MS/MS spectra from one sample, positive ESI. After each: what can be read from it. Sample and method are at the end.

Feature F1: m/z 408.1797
68.0491 (3)
70.0647 (4)
93.0443 (4) [C5H5N2+]
95.0600 (3)
96.0440 (5) [C5H6NO+]
110.0471 (13)
111.0549 (4)
123.0549 (20) [C6H7N2O+]
136.0502 (39) [C6H6N3O+]
138.0658 (14) [C6H8N3O+]
164.0451 (5) [C7H6N3O2+]
164.0815 (17) [C8H10N3O+]
166.0608 (100) [C7H8N3O2+]
166.0970 (9) [C8H12N3O+]
167.0643 (5)
176.0815 (10) [C9H10N3O+]
192.0765 (4) [C9H10N3O2+]
194.0603 (8) [C13H8NO+]
194.0921 (58) [C9H12N3O2+]
195.0958 (4)
209.0838 (7) [C9H10FN4O+]
210.0870 (4)
What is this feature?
C17H23FN7O4+ fits the precursor and fragments; [M+H]+ of C17H22FN7O4. Structure not assigned. Energy setting: 50.

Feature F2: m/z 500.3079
70.0647 (18) [C4H8N+]
86.0959 (1)
183.1488 (45) [C10H19N2O+]
184.1522 (1)
211.1437 (26) [C11H19N2O2+]
240.1701 (4)
268.1653 (33) [C13H22N3O3+]
269.1689 (1)
312.1910 (5)
330.2020 (83) [C15H28N3O5+]
331.2053 (9)
336.2289 (2)
353.2544 (100)
354.2578 (13)
381.2493 (69) [C19H33N4O4+]
382.2526 (9)
387.2234 (15) [C17H31N4O6+]
482.2964 (4)
500.3076 (33) [precursor]
Annotation?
C23H42N5O7+; most likely C23H41N5O7 as [M+H]+. No structure assigned. Class: Polypeptides. (p = 0.98). Energy setting: 20.

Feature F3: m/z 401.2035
61.0397 (6)
74.0965 (2)
86.0965 (6) [C5H12N+]
107.0492 (1)
116.0708 (40) [C5H10NO2+]
225.0495 (8)
225.1111 (3)
225.1228 (2)
225.1483 (3)
241.1180 (7) [C11H17N2O4+]
258.1449 (26) [C11H20N3O4+]
286.1399 (100) [C12H20N3O5+]
328.2053 (3)
365.1485 (20)
373.0398 (4)
383.1915 (2)
401.2031 (73) [precursor]
Identity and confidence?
C17H29N4O7+; most likely C17H28N4O7 as [M+H]+. No structure assigned. (p = 0.94). Energy setting: 10.

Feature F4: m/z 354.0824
143.1064 (1)
159.0291 (2)
160.0837 (1)
177.0544 (3)
178.0501 (68) [C9H8NO3+]
178.0864 (2)
274.1813 (1)
308.8997 (1)
337.1185 (1)
354.0820 (100) [precursor]
What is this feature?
The ion is C15H16NO9+. Class: Organooxygen compounds. (p = 0.95). Energy setting: 15.

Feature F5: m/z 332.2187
56.9647 (5)
60.0446 (14) [C2H6NO+]
69.0701 (12) [C5H9+]
72.0808 (7) [C4H10N+]
74.0602 (4)
81.0700 (3)
84.9597 (4)
85.0285 (9) [C4H5O2+]
86.0967 (100) [C5H12N+]
91.0542 (4) [C7H7+]
105.0698 (5) [C8H9+]
119.0855 (4)
132.1022 (11) [C6H14NO2+]
145.0646 (3)
147.0806 (3)
155.0702 (5) [C8H11O3+]
156.0737 (6)
173.1285 (5) [C8H17N2O2+]
178.2238 (4)
200.8949 (11)
218.9048 (12)
219.9048 (3)
Which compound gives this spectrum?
C15H30N3O5+; most likely C15H29N3O5 as [M+H]+. No structure assigned. (p = 0.94). Energy setting: 50.
Possible structures for C15H29N3O5 [M+H]+ (probability): Marimastat, CNC(=O)C(NC(=O)C(CC(C)C)C(O)C(=O)NO)C(C)(C)C, p=13%; Ile-Ile-Ser, CCC(C)C(N)C(=O)NC(C(=O)NC(CO)C(=O)O)C(C)CC, p=3%; none of these, p=84%

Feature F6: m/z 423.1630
199.0214 (2)
229.0838 (2)
247.0945 (11) [C12H16NaO4+]
247.1307 (100) [C13H20NaO3+]
283.0491 (1)
293.0333 (1)
308.1588 (1)
423.1618 (23) [precursor]
Which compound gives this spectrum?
C19H28NaO9+; most likely C19H28O9 as [M+Na]+. No structure assigned. (p = 0.95). Energy setting: 25.

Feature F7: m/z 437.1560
68.0495 (3)
73.0284 (3)
85.0286 (13) [C4H5O2+]
86.0603 (30) [C4H8NO+]
95.0128 (7) [C5H3O2+]
113.0233 (6) [C5H5O3+]
114.0549 (5) [C5H8NO2+]
120.0810 (84) [C8H10N+]
131.0339 (3)
131.0492 (2)
141.0185 (27) [C6H5O4+]
170.0687 (4)
170.0966 (1)
215.1181 (3)
233.1286 (9) [C13H17N2O2+]
261.0739 (3)
261.1236 (100) [C14H17N2O3+]
261.1595 (21) [C15H21N2O2+]
What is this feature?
C20H25N2O9+; most likely C20H24N2O9 as [M+H]+. No structure assigned. Class: Organooxygen compounds. (p = 0.98). Energy setting: 40.
Possible structures for C20H24N2O9 [M+H]+ (probability): O=C(O)C1OC(OC2CC3C(=O)NC(Cc4ccccc4)C(=O)N3C2)C(O)C(O)C1O (in silico), p=19%; none of these, p=81%

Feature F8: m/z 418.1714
141.0183 (4) [C6H5O4+]
151.0755 (100) [C9H11O2+]
163.0756 (4)
181.0864 (10) [C10H13O3+]
207.1018 (12) [C12H15O3+]
242.0807 (10)
242.1182 (8) [C15H16NO2+]
Identity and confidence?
Ion formula probably C18H28NO10+. (p = 0.64). Energy setting: 30.

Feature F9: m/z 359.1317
183.0994 (100) [C8H16NaO3+]
199.0216 (4) [C6H8NaO6+]
270.0801 (2)
299.0806 (2)
328.2050 (2)
341.0696 (1)
359.1319 (29) [precursor]
Which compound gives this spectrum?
C14H24NaO9+; most likely C14H24O9 as [M+Na]+. No structure assigned. (p = 0.98). Energy setting: 15.

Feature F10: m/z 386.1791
170.1542 (4)
210.0844 (1)
210.1467 (100) [C10H21NNaO2+]
274.1590 (1)
386.1788 (45) [precursor]
Identity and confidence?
C16H29NNaO8+; most likely C16H29NO8 as [M+Na]+. No structure assigned. (p = 0.94). Energy setting: 25.

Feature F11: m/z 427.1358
72.9056 (6)
85.0287 (10) [C4H5O2+]
85.1013 (10) [C6H13+]
95.0130 (8) [C5H3O2+]
141.0187 (32) [C6H5O4+]
165.0546 (8) [C9H9O3+]
173.0714 (56) [C10H9N2O+]
178.2281 (8)
184.8530 (5)
185.0711 (7) [C11H9N2O+]
187.0869 (15) [C11H11N2O+]
189.7698 (6)
203.0822 (6) [C11H11N2O2+]
215.0820 (92) [C12H11N2O2+]
223.0278 (9)
233.0928 (73) [C12H13N2O3+]
246.1116 (5)
251.1035 (100) [C12H15N2O4+]
288.0565 (6)
293.2445 (5)
329.7546 (6)
370.3002 (5)
What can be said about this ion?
C18H23N2O10+; most likely C18H22N2O10 as [M+H]+. No structure assigned. (p = 0.94). Energy setting: 40.

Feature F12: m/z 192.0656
146.0601 (12) [C9H8NO+]
150.9357 (4)
150.9743 (1)
158.0363 (1)
167.0416 (1)
167.9769 (1)
168.9462 (4)
168.9787 (1)
169.0192 (1)
181.0484 (1)
192.0656 (100) [precursor]
Best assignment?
The ion is C10H10NO3+. May be an in-source fragment. (p = 0.95). Energy setting: 10.

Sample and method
Source given for the study: Homo sapiens
Dataset: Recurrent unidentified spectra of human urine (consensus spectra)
